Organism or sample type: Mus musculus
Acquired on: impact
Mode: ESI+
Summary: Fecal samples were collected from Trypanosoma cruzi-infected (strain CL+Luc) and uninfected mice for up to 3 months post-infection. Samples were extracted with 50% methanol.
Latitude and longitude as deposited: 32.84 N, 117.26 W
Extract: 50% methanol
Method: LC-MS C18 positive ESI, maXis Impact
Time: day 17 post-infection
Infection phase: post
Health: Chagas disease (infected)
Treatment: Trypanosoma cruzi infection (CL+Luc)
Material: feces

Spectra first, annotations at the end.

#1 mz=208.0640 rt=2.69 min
strong (>30%): 162.0590 [C6H12NO2S+ (loss of CH2O2)]
medium (5-30%): 116.0535 [C5H10NS+ (loss of C2H4O4)] 134.0639 [C5H12NOS+ (loss of C2H2O3)] 144.0485 [C6H10NOS+ (loss of CH2O2 + H2O)] 148.0430 [C5H10NO2S+ (loss of C2H4O2)] 163.0623
weak (<5%): 89.0431 92.0535 106.0693 107.0531 135.0668 145.0519
#2 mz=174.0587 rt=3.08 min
strong (>30%): 128.0533 [C6H10NS+ (loss of CH2O2)] 132.0483 [C5H10NOS+ (loss of C2H2O)] 146.0637 [C6H12NOS+ (loss of CO)]
medium (5-30%): 91.0585 [C4H11S+ (loss of C3HNO2)] 104.0535 [C4H10NS+ (loss of C3H2O2)] 118.0686 [C5H12NS+ (loss of C2O2)] 129.0542 133.0527 147.0670
weak (<5%): 95.0547 101.0428 105.0496 116.0539 117.0618 130.0658 134.0265 143.0348 144.0487 145.0319
#3 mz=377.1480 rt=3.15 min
strong (>30%): 243.0910 377.1475 [C17H21N4O6+ precursor]
medium (5-30%): 172.0907 [C12H12O+•] 200.0854 216.0803 244.0935
weak (<5%): 99.0488 120.0852 146.0631 173.0916 175.0844 190.0999 198.0699 217.0826 245.0987 266.0366 285.1026 359.1364 [C17H19N4O5+ (loss of H2O)]
#4 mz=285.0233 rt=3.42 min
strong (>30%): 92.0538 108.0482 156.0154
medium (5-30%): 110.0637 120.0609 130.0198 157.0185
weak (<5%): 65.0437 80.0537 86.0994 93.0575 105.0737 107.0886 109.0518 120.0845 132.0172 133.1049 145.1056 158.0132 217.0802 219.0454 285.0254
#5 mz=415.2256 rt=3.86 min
strong (>30%): 137.0637 220.1365 [C13H18NO2+] 237.1629 [C13H21N2O2+] 250.1469 [C14H20NO3+] 267.1729 [C14H23N2O3+]
medium (5-30%): 72.0854 107.0528 138.0674 149.0632 179.0735 [C13H9N+•] 221.1396 238.1662 251.1503 268.1751 413.2537 415.2244 [C23H31N2O5+ precursor]
weak (<5%): 86.1011 108.0564 120.0852 121.0682 122.0394 143.1219 159.0953 178.0900 219.1537 249.1655 294.1626 377.2831
#6 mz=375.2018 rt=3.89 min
strong (>30%): 303.1805 [C13H28NaO6+ (loss of C3H4O2)] 375.2007 [C16H32NaO8+ precursor]
medium (5-30%): 304.1841
weak (<5%): 86.0992 110.0766 120.0846 129.1059 135.1207 137.0627 159.0934 170.0634 229.1597 245.1379 305.1863 317.1962 373.2186
#7 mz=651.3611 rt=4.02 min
strong (>30%): 264.1270 [C14H18NO4+] 282.1357 [C14H20NO5+] 311.1782 [C19H23N2O2+] 339.1736 [C20H23N2O3+] 341.1884 [C20H25N2O3+] 359.1989 [C20H27N2O4+] 369.1831 [C21H25N2O4+] 377.2093 [C20H29N2O5+] 387.1934
medium (5-30%): 116.0748 212.1317 [C14H16N2+•] 229.1581 [C11H21N2O3+] 233.1678 [C14H21N2O+] 261.1610 [C15H21N2O2+] 283.1409 342.1928 360.2020 370.1865 378.2115 388.1959 395.2206 [C20H31N2O6+] 405.2031 452.2569 482.2653 500.2769 501.2776 518.2864 [C24H42N2O10+•] 597.3268 [C29H47N3O10+•]
#8 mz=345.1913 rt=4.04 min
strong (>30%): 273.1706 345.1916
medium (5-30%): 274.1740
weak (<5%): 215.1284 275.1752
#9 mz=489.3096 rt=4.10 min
strong (>30%): 86.1009 120.0848 233.1680 [C14H21N2O+] 261.1628 [C15H21N2O2+]
medium (5-30%): 116.0748 229.1577 [C11H21N2O3+] 234.1702 262.1657 263.1410 [C14H19N2O3+] 487.3517
weak (<5%): 70.0698 87.1032 121.0893 138.0958 159.0965 168.0668 175.1237 [C11H15N2+] 182.0854 199.1856 230.1600 235.1753 345.1447 346.1530 349.1430 368.1349 374.2471 403.2329 447.1005
#10 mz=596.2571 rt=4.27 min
strong (>30%): 337.2561 [C24H33O+] 462.2696 463.2732
medium (5-30%): 126.0258 199.1522 [C12H23S+] 208.0673 213.1671 [C16H21+] 227.1468 319.2453 [C24H31+] 338.2596 464.2714 478.2646 480.2789
weak (<5%): 159.1212 [C9H19S+] 185.1366 209.1359 211.1498 225.1671 227.1824 [C17H23+] 228.1489 229.1629 241.2000 295.2446 320.2477 335.2407 [C24H31O+] 352.1600 460.2542 481.2827
#11 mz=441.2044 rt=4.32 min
strong (>30%): 145.0319 177.0580 [C13H7N+•]
medium (5-30%): 178.0612 265.1582 [C14H21N2O3+]
weak (<5%): 117.0377 137.0642 146.0360 149.0634 179.0684 206.1210 248.1317 250.1475 266.1606 267.1732 439.1755
#12 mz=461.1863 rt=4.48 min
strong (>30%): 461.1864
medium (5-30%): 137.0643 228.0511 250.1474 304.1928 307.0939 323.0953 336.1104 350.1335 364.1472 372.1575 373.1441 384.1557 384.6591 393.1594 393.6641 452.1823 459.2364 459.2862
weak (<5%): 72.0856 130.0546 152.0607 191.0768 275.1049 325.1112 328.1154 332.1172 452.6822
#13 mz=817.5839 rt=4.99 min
strong (>30%): 355.2664 [C24H35O2+] 373.2769 [C24H37O3+]
medium (5-30%): 337.2557 [C24H33O+] 356.2695 374.2804
weak (<5%): 147.1210 159.1208 161.1367 173.1368 181.1261 193.1256 195.1415 199.1515 207.1411 213.1674 245.1568 247.1727 273.1881 313.2194 319.2455 338.2589 343.2664 345.2817 357.2726 371.2617 375.2833 391.2874
#14 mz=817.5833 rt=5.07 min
strong (>30%): 353.2505 [C24H33O2+] 355.2660 [C24H35O2+] 373.2767 [C24H37O3+]
medium (5-30%): 245.1569 [C16H21O2+] 271.1724 [C18H23O2+] 335.2401 [C24H31O+] 337.2556 [C24H33O+] 354.2540 356.2696 371.2607 [C24H35O3+] 372.2638 374.2802 389.2713 [C24H37O4+] 390.2747
weak (<5%): 159.1207 161.1369 173.1366 193.1265 272.1766 317.2292 319.2444 336.2422 338.2589 343.2644 357.2726 375.2833 391.2858 [C24H39O4+] 407.2825
#15 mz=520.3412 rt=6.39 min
strong (>30%): 184.0770 [C12H10NO+]
medium (5-30%): 104.1110 125.0038 185.0802 520.3412 [C26H51NO7P+ precursor]
weak (<5%): 86.1009 105.1144 258.1125 337.2768 449.2593 467.2708 502.3315 [C26H49NO6P+ (loss of H2O)] 503.3341
#16 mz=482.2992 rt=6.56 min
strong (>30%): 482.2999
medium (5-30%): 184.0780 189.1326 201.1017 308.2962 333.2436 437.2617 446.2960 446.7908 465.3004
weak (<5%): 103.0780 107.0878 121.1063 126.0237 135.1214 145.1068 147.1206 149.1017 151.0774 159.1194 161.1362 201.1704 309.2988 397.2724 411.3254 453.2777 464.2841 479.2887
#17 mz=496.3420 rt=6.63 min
strong (>30%): 184.0768 [C12H10NO+]
medium (5-30%): 86.1011 104.1113 125.0032 185.0805 496.3418 [C24H51NO7P+ precursor]
weak (<5%): 105.1138 258.1129 [C8H21NO6P+] 313.2770 [C19H37O3+] 314.2793 478.3307 [C24H49NO6P+ (loss of H2O)] 479.3345
#18 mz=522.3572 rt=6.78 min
strong (>30%): 184.0773 [C12H10NO+]
medium (5-30%): 104.1111 125.0038 185.0801 522.3584 [C26H53NO7P+ precursor]
weak (<5%): 86.1004 105.1146 131.0741 258.1115 [C8H21NO6P+] 339.2928 504.3468 [C26H51NO6P+ (loss of H2O)] 505.3485 519.3124 520.3351

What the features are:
1 (208.0640): The ion is C7H14NO4S+. Likely class: Carboxylic acids and derivatives.
2 (174.0587): Best ion formula, uncertain: C7H12NO2S+.
3 (377.1480): C17H20N4O6, seen as [M+H]+. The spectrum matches Riboflavin, Cc1cc2nc3c(=O)[nH]c(=O)nc-3n(CC(O)C(O)C(O)CO)c2cc1C (MSI level 2).
4 (285.0233): Level 2: Sulfachloropyridazine | C10H9ClN4O2S | [M+H]+ | Nc1ccc(S(=O)(=O)Nc2ccc(Cl)nn2)cc1
5 (415.2256): Likely formula C23H30N2O5 ([M+H]+, ion C23H31N2O5+).
Chance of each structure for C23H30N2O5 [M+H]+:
- COc1cc(CCC(=O)NCCCCNC(=O)CCc2ccc(O)cc2)ccc1O (in silico): 20%
- none of these: 80%
6 (375.2018): Likely formula C16H32O8 ([M+Na]+, ion C16H32NaO8+).
Chance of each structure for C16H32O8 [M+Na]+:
- CCCOCCOCCOCCOCCOCCOCCC(=O)O: 10%
- CC(C)OCCOCCOCCOCCOCCOCCC(=O)O: 8%
- none of these: 82%
7 (651.3611): Likely formula C32H50N4O10 ([M+H]+, ion C32H51N4O10+). Likely class: Carboxylic acids and derivatives.
Chance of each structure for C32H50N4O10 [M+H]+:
- CC(C)CC(NC(=O)C(Cc1ccccc1)NCC(=O)C(O)C(O)C(O)CO)C(=O)NC(CC(C)C)C(=O)N1CCCC1C(=O)O (in silico): 18%
- none of these: 82%
8 (345.1913): Likely formula C15H30O7 ([M+Na]+, ion C15H30NaO7+).
Chance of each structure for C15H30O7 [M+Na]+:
- CC(O)COC(C)COC(C)COC(C)COCCC(=O)O: 22%
- CC(O)COC(C)COC(C)COC(C)COC(C)C(=O)O (in silico): 12%
- CCCCOCCOCCOCCOCCOCCC(=O)O: 7%
- none of these: 59%
9 (489.3096): Likely formula C26H40N4O5 ([M+H]+, ion C26H41N4O5+). Likely class: Polypeptides.
10 (596.2571): The ion is C26H46NO10S2+. Likely class: Steroids and steroid derivatives.
11 (441.2044): Diferuloyl putrescine, COc1cc(C=CC(=O)NCCCCNC(=O)C=Cc2ccc(O)c(OC)c2)ccc1O; C24H28N2O6, [M+H]+. No standard was run.
Chance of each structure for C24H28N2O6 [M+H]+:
- Diferuloyl putrescine, COc1cc(C=CC(=O)NCCCCNC(=O)C=Cc2ccc(O)c(OC)c2)ccc1O: 93%
- none of these: 7%
12 (461.1863): Unassigned.
13 (817.5839): Best ion formula, uncertain: C48H81O10+.
Chance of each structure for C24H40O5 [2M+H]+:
- cholic acid, CC(CCC(=O)O)C1CCC2C3C(O)CC4CC(O)CCC4(C)C3CC(O)C12C: 30%
- none of these: 70%
14 (817.5833): The ion is C48H81O10+.
Chance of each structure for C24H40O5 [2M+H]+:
- Muricholic acid, CC(CCC(=O)O)C1CCC2C3C(O)C(O)C4CC(O)CCC4(C)C3CCC12C: 30%
- 3beta,5alpha,6beta-Trihydroxycholan-24-oic Acid, CC(CCC(=O)O)C1CCC2C3CC(O)C4(O)CC(O)CCC4(C)C3CCC12C: 4%
- 1beta,3alpha,7alpha-Trihydroxy-5beta-cholan-24-oic Acid, CC(CCC(=O)O)C1CCC2C3C(O)CC4CC(O)CC(O)C4(C)C3CCC12C: 3%
- none of these: 63%
15 (520.3412): C26H50NO7P, seen as [M+H]+: LPC 18:2.
16 (482.2992): No annotation.
17 (496.3420): [M]+ of LPC 16:0, C24H51NO7P; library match, given at the level the spectrum supports.
18 (522.3572): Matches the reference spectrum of LPC 18:1: C26H52NO7P, ion [M+H]+.
